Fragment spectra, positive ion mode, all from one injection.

{"title": "F1", "charge": "1+", "precursorMz": 243.1340, "mz_values": [243.134,84.045,86.097,197.128,207.113,225.123,147.092,161.107,132.102,165.103,189.102,135.092,121.076,56.050,215.139,177.102,159.091,133.076,145.076,68.050,179.117,94.065], "intensity_values": [999,247,189,179,131,123,105,98,95,88,87,85,76,48,47,46,43,39,37,34,31,31], "ion": ["precursor","C4H6NO+","C5H12N+","C10H17N2O2+ loss of CH2O2","C11H15N2O2+ loss of 2 H2O","","C9H11N2+ loss of C2H8O4","C10H13N2+ loss of CH6O4","C6H14NO2+","C9H13N2O+ loss of C2H6O3","C11H13N2O+ loss of 3 H2O","C8H11N2+","C7H9N2+","C3H6N+","C10H19N2O3+ loss of CO","C10H13N2O+ loss of CH6O3","","C8H9N2+","C9H9N2+ loss of C2H10O4","C4H6N+","","C6H8N+"]}
Call: Likely formula C11H18N2O4 ([M+H]+, ion C11H19N2O4+). Likely class: Diazines. Observed at 1.4 min. Energy setting: 57.

{"title": "F2", "charge": "1+", "precursorMz": 128.0819, "mz_values": [128.082,57.045,82.066,100.087,55.055,72.045,100.076], "intensity_values": [999,379,250,211,74,64,58], "ion": ["precursor","C2H5N2+ loss of C3H5NO","","C4H10N3+ loss of CO","C4H7+ loss of CH3N3O","C3H6NO+ loss of C2H4N2",""]}
Call: Ion formula C5H10N3O+; adduct and structure open. Observed at 1.4 min. Energy setting: 57.
Possible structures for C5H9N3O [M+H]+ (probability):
- 2-imino-1,5-dimethylimidazolidin-4-one, CC1C(=O)NC(=N)N1C 0.08
- 2-imino-1,3-dimethylimidazolidin-4-one, CN1CC(=O)N(C)C1=N 0.06
- 5-methyl-2-methyliminoimidazolidin-4-one, CN=C1NC(=O)C(C)N1 0.05
- other 0.81

{"title": "F3", "charge": "1+", "precursorMz": 196.1696, "mz_values": [196.170,67.055,81.070,55.055,95.086,84.045,70.066,126.075,79.055,69.070,125.071,91.054,93.070,84.081,55.018,71.069,83.086,119.086,56.050,154.070,65.039,97.065], "intensity_values": [999,55,53,50,43,40,28,28,28,23,13,13,12,11,11,10,10,8,8,8,7,6], "ion": ["precursor","C5H7+","C6H9+","C4H7+","C7H11+","C4H6NO+","C4H8N+","","C6H7+","C5H9+","","C7H7+","C7H9+","C5H10N+","C3H3O+","","C6H11+","C9H11+ loss of C3H11NO","C3H6N+","","C5H5+","C6H9O+ loss of C6H13N"]}
Call: Likely formula C12H21NO ([M+H]+, ion C12H22NO+). Observed at 1.4 min. Energy setting: 57.
Possible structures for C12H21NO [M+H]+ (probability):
- 5-[(E)-oct-1-enyl]pyrrolidin-2-one, CCCCCCC=CC1CCC(=O)N1 0.16
- other 0.84

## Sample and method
Mass spectrometer: Thermo Q Exactive HF hybrid Orbitrap
Treatment: Midazolamhydrochloride
Run type: medium control
Material: bacterial growth medium
Dose: 20 µM
Medium: Brain Heart Infusion
This injection: sample source: bacterial growth media
Study: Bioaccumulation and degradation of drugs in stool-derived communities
